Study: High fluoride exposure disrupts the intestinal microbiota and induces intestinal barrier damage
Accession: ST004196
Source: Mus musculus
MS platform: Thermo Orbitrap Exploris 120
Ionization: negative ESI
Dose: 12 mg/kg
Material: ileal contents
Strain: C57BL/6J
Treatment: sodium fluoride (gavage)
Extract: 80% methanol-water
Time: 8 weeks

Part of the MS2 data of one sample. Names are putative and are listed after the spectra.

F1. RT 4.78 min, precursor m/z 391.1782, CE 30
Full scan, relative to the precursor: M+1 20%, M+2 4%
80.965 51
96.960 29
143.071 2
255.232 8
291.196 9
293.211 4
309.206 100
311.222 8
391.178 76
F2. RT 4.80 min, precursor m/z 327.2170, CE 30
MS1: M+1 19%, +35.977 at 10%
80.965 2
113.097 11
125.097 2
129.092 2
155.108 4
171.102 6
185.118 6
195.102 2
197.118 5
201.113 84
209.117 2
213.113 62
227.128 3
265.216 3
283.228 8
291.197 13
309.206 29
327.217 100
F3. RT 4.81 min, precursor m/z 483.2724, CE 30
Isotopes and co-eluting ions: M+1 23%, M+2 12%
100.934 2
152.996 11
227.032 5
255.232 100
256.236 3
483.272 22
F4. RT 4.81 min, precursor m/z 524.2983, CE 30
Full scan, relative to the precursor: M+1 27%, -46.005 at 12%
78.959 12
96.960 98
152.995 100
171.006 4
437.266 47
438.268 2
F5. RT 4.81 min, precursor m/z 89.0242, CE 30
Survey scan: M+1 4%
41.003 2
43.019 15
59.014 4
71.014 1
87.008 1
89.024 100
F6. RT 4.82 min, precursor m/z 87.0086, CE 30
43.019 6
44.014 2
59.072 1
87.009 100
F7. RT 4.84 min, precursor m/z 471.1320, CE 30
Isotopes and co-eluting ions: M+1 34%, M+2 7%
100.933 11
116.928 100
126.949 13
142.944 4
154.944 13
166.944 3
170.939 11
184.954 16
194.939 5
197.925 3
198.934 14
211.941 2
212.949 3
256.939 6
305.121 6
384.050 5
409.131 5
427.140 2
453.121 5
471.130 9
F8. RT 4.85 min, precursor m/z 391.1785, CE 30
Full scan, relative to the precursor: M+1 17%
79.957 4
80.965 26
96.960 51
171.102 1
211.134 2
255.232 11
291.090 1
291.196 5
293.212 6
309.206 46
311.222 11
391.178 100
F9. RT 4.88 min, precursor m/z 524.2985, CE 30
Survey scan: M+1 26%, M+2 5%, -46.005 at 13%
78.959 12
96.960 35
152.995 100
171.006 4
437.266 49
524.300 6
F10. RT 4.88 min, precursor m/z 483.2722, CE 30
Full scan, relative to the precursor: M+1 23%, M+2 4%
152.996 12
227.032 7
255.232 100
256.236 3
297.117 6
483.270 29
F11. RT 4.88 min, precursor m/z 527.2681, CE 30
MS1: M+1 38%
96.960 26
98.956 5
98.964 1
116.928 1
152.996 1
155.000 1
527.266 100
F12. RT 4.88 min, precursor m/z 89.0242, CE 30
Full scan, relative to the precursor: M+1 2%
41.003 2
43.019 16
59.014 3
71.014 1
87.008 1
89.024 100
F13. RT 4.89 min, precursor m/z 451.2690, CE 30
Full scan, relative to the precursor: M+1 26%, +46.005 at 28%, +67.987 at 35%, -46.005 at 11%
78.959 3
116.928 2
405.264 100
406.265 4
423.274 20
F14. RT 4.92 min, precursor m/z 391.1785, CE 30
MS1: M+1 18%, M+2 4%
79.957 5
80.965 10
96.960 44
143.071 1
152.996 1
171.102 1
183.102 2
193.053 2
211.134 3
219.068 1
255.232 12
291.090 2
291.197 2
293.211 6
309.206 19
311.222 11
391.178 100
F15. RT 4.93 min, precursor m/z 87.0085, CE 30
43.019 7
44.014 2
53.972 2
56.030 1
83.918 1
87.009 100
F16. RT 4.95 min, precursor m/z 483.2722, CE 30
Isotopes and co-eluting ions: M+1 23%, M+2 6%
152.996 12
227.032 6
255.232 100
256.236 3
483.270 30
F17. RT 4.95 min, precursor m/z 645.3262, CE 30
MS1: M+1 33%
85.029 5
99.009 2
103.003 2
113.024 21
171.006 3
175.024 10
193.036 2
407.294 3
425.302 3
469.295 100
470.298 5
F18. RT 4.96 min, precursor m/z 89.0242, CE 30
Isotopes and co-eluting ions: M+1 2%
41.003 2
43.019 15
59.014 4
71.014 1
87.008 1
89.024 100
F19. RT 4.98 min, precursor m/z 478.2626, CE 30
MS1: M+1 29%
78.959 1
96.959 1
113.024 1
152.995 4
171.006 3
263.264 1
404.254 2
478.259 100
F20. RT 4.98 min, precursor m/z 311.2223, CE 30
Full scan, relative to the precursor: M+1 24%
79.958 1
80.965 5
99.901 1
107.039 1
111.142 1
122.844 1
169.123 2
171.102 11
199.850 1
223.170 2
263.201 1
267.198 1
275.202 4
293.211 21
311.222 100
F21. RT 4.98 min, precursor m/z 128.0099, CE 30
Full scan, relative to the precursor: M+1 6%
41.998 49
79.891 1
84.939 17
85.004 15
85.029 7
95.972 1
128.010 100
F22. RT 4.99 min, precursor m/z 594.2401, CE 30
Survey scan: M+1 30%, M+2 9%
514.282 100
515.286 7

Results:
F1 (391.1782): Composition C18H31O7S-; not identified further.
Assigned peaks: 80.965 = HO3S- | 96.960 = HO4S- | 255.232 = C16H31O2- (C2O5S lost) | 291.196 = C18H27O3- (H4O4S lost) | 309.206 = C18H29O4- (H2O3S lost) | 311.222 = C18H31O4- (SO3 lost) | 391.178 = precursor
F2 (327.2170): Likely formula C18H32O5 ([M-H]-, ion C18H31O5-).
Assigned peaks: 113.097 = C7H13O- | 155.108 = C9H15O2- (C9H16O3 lost) | 171.102 = C9H15O3- (C9H16O2 lost) | 185.118 = C10H17O3- (C8H14O2 lost) | 197.118 = C11H17O3- (C7H14O2 lost) | 201.113 = C10H17O4- (C8H14O lost) | 213.113 = C11H17O4- (C7H14O lost) | 291.197 = C18H27O3- (2 H2O lost) | 309.206 = C18H29O4- (H2O lost) | 327.217 = precursor
Chance of each structure for C18H32O5 [M-H]-: 0.14 CCCCCC(=O)CCC(O)C(=O)CCCCCCCC(=O)O (in silico) | 0.86 none of these
F3 (483.2724): [M-H]- of LPG 16:0, C22H45O9P (rule-based lipid annotation).
Assigned peaks: 152.996 = C3H6O5P- | 227.032 = C6H12O7P- | 255.232 = C16H31O2- | 483.272 = precursor
F4 (524.2983): Composition C24H47NO9P-; not identified further.
Assigned peaks: 78.959 = O3P- | 152.995 = C3H6O5P- | 437.266 = C21H42O7P- (C3H5NO2 lost)
F5 (89.0242): Composition C3H5O3-; not identified further.
Assigned peaks: 41.003 = C2HO- (CH4O2 lost) | 43.019 = C2H3O- (CH2O2 lost) | 59.014 = C2H3O2- (CH2O lost) | 71.014 = C3H3O2- (H2O lost) | 89.024 = precursor
F6 (87.0086): Composition C3H3O3-; not identified further.
Assigned peaks: 43.019 = C2H3O- (CO2 lost) | 87.009 = precursor
F7 (471.1320): Not annotated.
F8 (391.1785): Likely formula C18H32O7S ([M-H]-, ion C18H31O7S-).
Assigned peaks: 80.965 = HO3S- | 96.960 = HO4S- | 211.134 = C12H19O3- (C6H12O4S lost) | 255.232 = C16H31O2- (C2O5S lost) | 291.196 = C18H27O3- (H4O4S lost) | 293.212 = C18H29O3- (H2O4S lost) | 309.206 = C18H29O4- (H2O3S lost) | 311.222 = C18H31O4- (SO3 lost) | 391.178 = precursor
F9 (524.2985): [M-H]- of LPS 18:0, C24H48NO9P; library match, given at the level the spectrum supports. The spectrum gives chain length, not branching or attachment site.
Assigned peaks: 78.959 = O3P- | 152.995 = C3H6O5P- | 171.006 = C3H8O6P- | 437.266 = C21H42O7P- (C3H5NO2 lost) | 524.300 = precursor
F10 (483.2722): Lipid: LPG 16:0 (C22H45O9P, [M-H]-).
Assigned peaks: 152.996 = C3H6O5P- | 227.032 = C6H12O7P- | 255.232 = C16H31O2- | 483.270 = precursor
F11 (527.2681): No annotation.
F12 (89.0242): Composition C3H5O3-; not identified further.
Assigned peaks: 41.003 = C2HO- (CH4O2 lost) | 43.019 = C2H3O- (CH2O2 lost) | 59.014 = C2H3O2- (CH2O lost) | 71.014 = C3H3O2- (H2O lost) | 89.024 = precursor
F13 (451.2690): Composition C25H39O7-; not identified further. Likely class: Steroids and steroid derivatives.
Assigned peaks: 405.264 = C24H37O5- (CH2O2 lost) | 423.274 = C24H39O6- (CO lost)
F14 (391.1785): Likely formula C18H32O7S ([M-H]-, ion C18H31O7S-).
Assigned peaks: 80.965 = HO3S- | 96.960 = HO4S- | 193.053 = C7H13O4S- (C11H18O3 lost) | 211.134 = C12H19O3- (C6H12O4S lost) | 255.232 = C16H31O2- (C2O5S lost) | 291.090 = C12H19O6S- (C6H12O lost) | 293.211 = C18H29O3- (H2O4S lost) | 309.206 = C18H29O4- (H2O3S lost) | 311.222 = C18H31O4- (SO3 lost) | 391.178 = precursor
F15 (87.0085): Composition C3H3O3-; not identified further.
Assigned peaks: 43.019 = C2H3O- (CO2 lost) | 87.009 = precursor
F16 (483.2722): [M-H]- of LPG 16:0, C22H45O9P (rule-based lipid annotation). The spectrum gives chain length, not branching or attachment site.
Assigned peaks: 152.996 = C3H6O5P- | 227.032 = C6H12O7P- | 255.232 = C16H31O2- | 483.270 = precursor
F17 (645.3262): Likely formula C35H50O11 ([M-H]-, ion C35H49O11-).
Assigned peaks: 85.029 = C4H5O2- | 113.024 = C5H5O3- | 175.024 = C6H7O6- | 469.295 = C29H41O5- (C6H8O6 lost)
F18 (89.0242): Composition C3H5O3-; not identified further.
Assigned peaks: 41.003 = C2HO- (CH4O2 lost) | 43.019 = C2H3O- (CH2O2 lost) | 59.014 = C2H3O2- (CH2O lost) | 71.014 = C3H3O2- (H2O lost) | 89.024 = precursor
F19 (478.2626): No annotation.
F20 (311.2223): Composition C18H31O4-; not identified further. Likely class: Fatty Acyls.
Assigned peaks: 169.123 = C10H17O2- (C8H14O2 lost) | 171.102 = C9H15O3- (C9H16O lost) | 223.170 = C14H23O2- (C4H8O2 lost) | 263.201 = C17H27O2- (CH4O2 lost) | 275.202 = C18H27O2- (2 H2O lost) | 293.211 = C18H29O3- (H2O lost) | 311.222 = precursor
F21 (128.0099): Composition C3H2N3O3-; not identified further.
Assigned peaks: 41.998 = CNO- (C2H2N2O2 lost) | 85.004 = C2HN2O2- (HNCO lost) | 128.010 = precursor
F22 (594.2401): Likely formula C26H45NO10S2 ([M-H]-, ion C26H44NO10S2-).
Assigned peaks: 514.282 = C26H44NO7S- (SO3 lost)
Chance of each structure for C26H45NO10S2 [M-H]-: 0.12 CC(CCC(=O)NCCS(=O)(=O)O)C1CCC2C3C(OS(=O)(=O)O)CC4CC(O)CCC4(C)C3CC(O)C12C | 0.10 CC(CCC(=O)NCCS(=O)(=O)O)C1CCC2C3C(OS(=O)(=O)O)C(O)C4CC(O)CCC4(C)C3CCC12C | 0.10 3-Sulfocholyltaurine, CC(CCC(=O)NCCS(=O)(=O)O)C1CCC2C3C(O)CC4CC(OS(=O)(=O)O)CCC4(C)C3CC(O)C12C | 0.68 none of these
